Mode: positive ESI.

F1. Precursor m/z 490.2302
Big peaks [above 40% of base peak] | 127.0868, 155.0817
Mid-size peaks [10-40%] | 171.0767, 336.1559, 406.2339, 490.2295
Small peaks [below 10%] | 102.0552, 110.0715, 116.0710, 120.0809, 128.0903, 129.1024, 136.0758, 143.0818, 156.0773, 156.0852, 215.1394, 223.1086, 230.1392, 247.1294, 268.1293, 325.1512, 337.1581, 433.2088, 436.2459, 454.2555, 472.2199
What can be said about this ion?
C23H32N5O7+; most likely C23H31N5O7 as [M+H]+. No structure assigned. Class: Polypeptides. Confidence 0.99. It comes off at 2.1 min.
Peaks:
- 127.0868 = C6H11N2O+
- 129.1024 = C6H13N2O+
- 155.0817 = C7H11N2O2+
- 171.0767 = C7H11N2O3+
- 268.1293 = C12H18N3O4+
- 325.1512 = C14H21N4O5+
- 336.1559 = C16H22N3O5+
- 406.2339 = C21H32N3O5+ (C2N2O2 lost)
- 433.2088 = C21H29N4O6+ (C2H3NO lost)
- 490.2295 = precursor
Chance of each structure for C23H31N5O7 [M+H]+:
- NCC(=O)N1CCCC1C(=O)N1CC(O)CC1C(=O)NCC(=O)NC(Cc1ccccc1)C(=O)O (in silico) (19%)
- not listed (81%)

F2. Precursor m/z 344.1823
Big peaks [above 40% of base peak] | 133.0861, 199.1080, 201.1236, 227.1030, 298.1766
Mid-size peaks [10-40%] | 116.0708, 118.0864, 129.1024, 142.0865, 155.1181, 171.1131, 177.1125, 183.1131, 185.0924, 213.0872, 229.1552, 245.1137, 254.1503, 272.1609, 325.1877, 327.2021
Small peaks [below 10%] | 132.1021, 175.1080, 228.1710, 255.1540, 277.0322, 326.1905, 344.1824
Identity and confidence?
C15H26N3O6+; most likely C15H25N3O6 as [M+H]+. No structure assigned. Confidence 0.98. It comes off at 2.0 min.
Peaks:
- 116.0708 = C5H10NO2+
- 118.0864 = C5H12NO2+
- 129.1024 = C6H13N2O+
- 132.1021 = C6H14NO2+
- 133.0861 = C6H13O3+
- 142.0865 = C7H12NO2+
- 155.1181 = C8H15N2O+
- 171.1131 = C8H15N2O2+
- 175.1080 = C7H15N2O3+
- 177.1125 = C8H17O4+
- 183.1131 = C9H15N2O2+
- 185.0924 = C8H13N2O3+
- 199.1080 = C9H15N2O3+
- 201.1236 = C9H17N2O3+
- 213.0872 = C9H13N2O4+
- 227.1030 = C10H15N2O4+
- 228.1710 = C11H22N3O2+
- 229.1552 = C11H21N2O3+
- 245.1137 = C10H17N2O5+ (C5H9NO lost)
- 254.1503 = C12H20N3O3+ (C3H6O3 lost)
- 272.1609 = C12H22N3O4+ (C3H4O2 lost)
- 298.1766 = C14H24N3O4+ (CH2O2 lost)
- 344.1824 = precursor

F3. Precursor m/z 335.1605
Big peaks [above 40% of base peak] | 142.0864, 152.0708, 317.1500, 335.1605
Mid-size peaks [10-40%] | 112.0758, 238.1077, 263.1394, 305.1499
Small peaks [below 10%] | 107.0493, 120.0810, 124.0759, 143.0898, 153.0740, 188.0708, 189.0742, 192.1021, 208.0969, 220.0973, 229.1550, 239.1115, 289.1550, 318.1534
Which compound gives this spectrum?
C17H23N2O5+; most likely C17H22N2O5 as [M+H]+. No structure assigned. Class: Carboxylic acids and derivatives. Confidence 0.99. It comes off at 2.1 min.
Peaks:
- 112.0758 = C6H10NO+
- 142.0864 = C7H12NO2+
- 152.0708 = C8H10NO2+
- 188.0708 = C11H10NO2+
- 192.1021 = C11H14NO2+
- 238.1077 = C12H16NO4+ (C5H7NO lost)
- 263.1394 = C14H19N2O3+ (C3H4O2 lost)
- 305.1499 = C16H21N2O4+ (CH2O lost)
- 317.1500 = C17H21N2O4+ (H2O lost)
- 335.1605 = precursor

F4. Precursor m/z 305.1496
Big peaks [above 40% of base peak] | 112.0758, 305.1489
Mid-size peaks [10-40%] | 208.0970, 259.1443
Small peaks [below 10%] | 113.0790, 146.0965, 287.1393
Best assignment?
Ion formula C16H21N2O4+; adduct and structure open. Class: Carboxylic acids and derivatives. Confidence 0.98. It comes off at 2.1 min.
Peaks:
- 112.0758 = C6H10NO+
- 208.0970 = C11H14NO3+ (C5H7NO lost)
- 259.1443 = C15H19N2O2+ (CH2O2 lost)
- 305.1489 = precursor

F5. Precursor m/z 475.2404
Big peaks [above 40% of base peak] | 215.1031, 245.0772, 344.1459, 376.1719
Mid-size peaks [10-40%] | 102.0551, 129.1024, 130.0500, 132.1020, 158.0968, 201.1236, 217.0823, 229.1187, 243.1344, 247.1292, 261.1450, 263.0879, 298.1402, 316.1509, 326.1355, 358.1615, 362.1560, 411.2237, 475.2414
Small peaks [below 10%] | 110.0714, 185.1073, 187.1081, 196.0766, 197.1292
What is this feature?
C20H35N4O9+; most likely C20H34N4O9 as [M+H]+. No structure assigned. Class: Polypeptides. Confidence 0.98. It comes off at 2.0 min.
Peaks:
- 102.0551 = C4H8NO2+
- 110.0714 = C5H8N3+
- 129.1024 = C6H13N2O+
- 130.0500 = C5H8NO3+
- 132.1020 = C6H14NO2+
- 158.0968 = C11H12N+
- 185.1073 = C12H13N2+
- 187.1081 = C8H15N2O3+
- 196.0766 = C13H10NO+
- 197.1292 = C10H17N2O2+
- 201.1236 = C9H17N2O3+
- 215.1031 = C9H15N2O4+
- 217.0823 = C8H13N2O5+
- 229.1187 = C10H17N2O4+
- 243.1344 = C11H19N2O4+
- 245.0772 = C9H13N2O6+
- 247.1292 = C10H19N2O5+
- 261.1450 = C11H21N2O5+
- 263.0879 = C9H15N2O7+
- 298.1402 = C13H20N3O5+
- 316.1509 = C13H22N3O6+
- 326.1355 = C14H20N3O6+
- 344.1459 = C14H22N3O7+
- 358.1615 = C15H24N3O7+
- 362.1560 = C14H24N3O8+
- 376.1719 = C15H26N3O8+ (C5H9NO lost)
- 411.2237 = C19H31N4O6+ (CH2O2 + H2O lost)
- 475.2414 = precursor

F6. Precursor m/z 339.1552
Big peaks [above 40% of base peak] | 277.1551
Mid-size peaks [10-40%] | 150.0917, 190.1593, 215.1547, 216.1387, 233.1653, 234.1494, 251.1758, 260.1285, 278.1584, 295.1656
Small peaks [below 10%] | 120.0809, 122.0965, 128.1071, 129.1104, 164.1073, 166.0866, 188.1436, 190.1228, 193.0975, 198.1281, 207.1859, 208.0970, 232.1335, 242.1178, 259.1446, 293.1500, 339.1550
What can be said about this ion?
C16H23N2O6+; most likely C16H22N2O6 as [M+H]+. No structure assigned. Confidence 0.79. It comes off at 2.0 min.
Peaks:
- 122.0965 = C8H12N+
- 128.1071 = C7H14NO+
- 150.0917 = C9H12NO+
- 164.1073 = C10H14NO+
- 166.0866 = C9H12NO2+
- 188.1436 = C13H18N+
- 190.1228 = C12H16NO+
- 190.1593 = C13H20N+
- 193.0975 = C10H13N2O2+
- 198.1281 = C14H16N+
- 207.1859 = C13H23N2+
- 208.0970 = C11H14NO3+
- 215.1547 = C14H19N2+
- 216.1387 = C14H18NO+
- 232.1335 = C14H18NO2+
- 233.1653 = C14H21N2O+
- 234.1494 = C14H20NO2+
- 242.1178 = C15H16NO2+ (CH7NO4 lost)
- 251.1758 = C14H23N2O2+ (C2O4 lost)
- 259.1446 = C15H19N2O2+ (CH4O4 lost)
- 260.1285 = C15H18NO3+ (CH5NO3 lost)
- 277.1551 = C15H21N2O3+ (CH2O3 lost)
- 293.1500 = C15H21N2O4+ (CH2O2 lost)
- 295.1656 = C15H23N2O4+ (CO2 lost)
- 339.1550 = precursor

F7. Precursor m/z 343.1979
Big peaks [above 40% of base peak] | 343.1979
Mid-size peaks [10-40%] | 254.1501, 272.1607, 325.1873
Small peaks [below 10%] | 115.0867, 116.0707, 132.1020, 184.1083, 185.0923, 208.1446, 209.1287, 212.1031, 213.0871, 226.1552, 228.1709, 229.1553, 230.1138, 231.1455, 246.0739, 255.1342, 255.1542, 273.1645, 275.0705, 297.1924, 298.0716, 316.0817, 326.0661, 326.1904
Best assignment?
Ion formula probably C15H27N4O5+. Confidence 0.81. It comes off at 2.1 min.
Peaks:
- 115.0867 = C5H11N2O+
- 116.0707 = C5H10NO2+
- 132.1020 = C6H14NO2+
- 184.1083 = C8H14N3O2+
- 185.0923 = C8H13N2O3+
- 208.1446 = C11H18N3O+
- 209.1287 = C11H17N2O2+
- 212.1031 = C9H14N3O3+
- 213.0871 = C9H13N2O4+
- 226.1552 = C11H20N3O2+
- 228.1709 = C11H22N3O2+
- 229.1553 = C11H21N2O3+
- 230.1138 = C9H16N3O4+
- 231.1455 = C9H19N4O3+
- 254.1501 = C12H20N3O3+ (C3H7NO2 lost)
- 255.1342 = C12H19N2O4+ (C3H8N2O lost)
- 272.1607 = C12H22N3O4+ (C3H5NO lost)
- 297.1924 = C14H25N4O3+ (CH2O2 lost)
- 325.1873 = C15H25N4O4+ (H2O lost)
- 343.1979 = precursor

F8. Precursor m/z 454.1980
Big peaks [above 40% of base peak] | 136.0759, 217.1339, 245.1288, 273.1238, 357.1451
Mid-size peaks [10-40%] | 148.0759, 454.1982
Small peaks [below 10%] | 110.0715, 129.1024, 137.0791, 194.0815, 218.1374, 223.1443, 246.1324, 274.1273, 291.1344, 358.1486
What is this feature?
C24H28N3O6+; most likely C24H27N3O6 as [M+H]+. No structure assigned. Class: Carboxylic acids and derivatives. Confidence 0.97. It comes off at 2.1 min.
Peaks:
- 136.0759 = C8H10NO+
- 148.0759 = C9H10NO+
- 194.0815 = C10H12NO3+
- 217.1339 = C13H17N2O+
- 245.1288 = C14H17N2O2+
- 273.1238 = C15H17N2O3+
- 357.1451 = C19H21N2O5+ (C5H7NO lost)
- 454.1982 = precursor

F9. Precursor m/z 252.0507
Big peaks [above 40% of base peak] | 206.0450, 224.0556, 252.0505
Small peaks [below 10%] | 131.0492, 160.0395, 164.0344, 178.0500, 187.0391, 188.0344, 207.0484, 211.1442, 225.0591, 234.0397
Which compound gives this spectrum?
C11H10NO6+; most likely C11H9NO6 as [M+H]+. No structure assigned. Confidence 0.94. It comes off at 2.0 min.
Peaks:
- 160.0395 = C9H6NO2+ (C2H4O4 lost)
- 178.0500 = C9H8NO3+ (C2H2O3 lost)
- 188.0344 = C10H6NO3+ (CH2O2 + H2O lost)
- 206.0450 = C10H8NO4+ (CH2O2 lost)
- 224.0556 = C10H10NO5+ (CO lost)
- 234.0397 = C11H8NO5+ (H2O lost)
- 252.0505 = precursor
Chance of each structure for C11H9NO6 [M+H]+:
- O=C(O)c1cc(C(=O)O)c2c(n1)C(O)C(O)C=C2 (in silico) (13%)
- not listed (87%)

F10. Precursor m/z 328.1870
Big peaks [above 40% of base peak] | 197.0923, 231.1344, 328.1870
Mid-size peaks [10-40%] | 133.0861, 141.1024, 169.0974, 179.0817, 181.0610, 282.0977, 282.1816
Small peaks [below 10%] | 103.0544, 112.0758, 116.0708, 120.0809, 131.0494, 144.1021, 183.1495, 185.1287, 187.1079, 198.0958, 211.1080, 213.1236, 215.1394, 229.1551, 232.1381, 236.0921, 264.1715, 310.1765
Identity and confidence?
C15H26N3O5+; most likely C15H25N3O5 as [M+H]+. No structure assigned. Confidence 0.99. It comes off at 2.0 min.
Peaks:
- 112.0758 = C6H10NO+
- 133.0861 = C6H13O3+
- 141.1024 = C7H13N2O+
- 144.1021 = C7H14NO2+
- 169.0974 = C8H13N2O2+
- 179.0817 = C9H11N2O2+
- 181.0610 = C8H9N2O3+
- 185.1287 = C9H17N2O2+
- 197.0923 = C9H13N2O3+
- 229.1551 = C11H21N2O3+ (C4H5NO2 lost)
- 231.1344 = C10H19N2O4+ (C5H7NO lost)
- 236.0921 = C12H14NO4+ (C3H12N2O lost)
- 282.1816 = C14H24N3O3+ (CH2O2 lost)
- 310.1765 = C15H24N3O4+ (H2O lost)
- 328.1870 = precursor

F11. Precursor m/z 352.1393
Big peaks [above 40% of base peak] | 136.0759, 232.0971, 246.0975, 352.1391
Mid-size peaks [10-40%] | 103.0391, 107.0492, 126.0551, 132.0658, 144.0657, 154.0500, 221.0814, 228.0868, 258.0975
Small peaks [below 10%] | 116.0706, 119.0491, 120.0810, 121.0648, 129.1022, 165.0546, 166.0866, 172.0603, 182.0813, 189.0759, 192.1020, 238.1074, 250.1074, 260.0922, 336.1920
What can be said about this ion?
Ion formula C17H22NO7+; adduct and structure open. Class: Carboxylic acids and derivatives. Confidence 0.99. It comes off at 2.2 min.
Peaks:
- 103.0391 = C4H7O3+
- 107.0492 = C7H7O+
- 116.0706 = C5H10NO2+
- 119.0491 = C8H7O+
- 121.0648 = C8H9O+
- 126.0551 = C6H8NO2+
- 132.0658 = C5H10NO3+
- 136.0759 = C8H10NO+
- 144.0657 = C6H10NO3+
- 154.0500 = C7H8NO3+
- 165.0546 = C9H9O3+
- 166.0866 = C9H12NO2+
- 172.0603 = C7H10NO4+
- 182.0813 = C9H12NO3+
- 189.0759 = C8H13O5+
- 192.1020 = C11H14NO2+
- 221.0814 = C12H13O4+
- 228.0868 = C10H14NO5+
- 232.0971 = C13H14NO3+
- 238.1074 = C12H16NO4+
- 246.0975 = C10H16NO6+
- 250.1074 = C13H16NO4+
- 258.0975 = C11H16NO6+ (C6H6O lost)
- 260.0922 = C14H14NO4+ (C3H8O3 lost)
- 352.1391 = precursor

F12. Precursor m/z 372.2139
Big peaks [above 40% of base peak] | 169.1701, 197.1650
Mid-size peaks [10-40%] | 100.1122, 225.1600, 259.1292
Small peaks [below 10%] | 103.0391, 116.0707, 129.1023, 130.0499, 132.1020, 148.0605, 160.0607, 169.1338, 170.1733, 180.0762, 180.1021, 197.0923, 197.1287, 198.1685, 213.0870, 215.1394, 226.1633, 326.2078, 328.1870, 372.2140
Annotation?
C17H30N3O6+; most likely C17H29N3O6 as [M+H]+. No structure assigned. Confidence 0.94. It comes off at 2.1 min.
Peaks:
- 100.1122 = C6H14N+
- 103.0391 = C4H7O3+
- 116.0707 = C5H10NO2+
- 129.1023 = C6H13N2O+
- 148.0605 = C5H10NO4+
- 169.1701 = C10H21N2+
- 197.0923 = C9H13N2O3+
- 197.1650 = C11H21N2O+
- 215.1394 = C10H19N2O3+
- 225.1600 = C12H21N2O2+
- 259.1292 = C11H19N2O5+
- 326.2078 = C16H28N3O4+ (CH2O2 lost)
- 372.2140 = precursor

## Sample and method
Species: Bacillus sp. OV752
Instrument: Q Exactive
Strain: Bacillus sp. OV752
Extract: methanol-water (1:1)
Material: culture supernatant
Method: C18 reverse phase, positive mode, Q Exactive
Medium: R2A
Data set: Populus trees 153 microbial isolates
Accession: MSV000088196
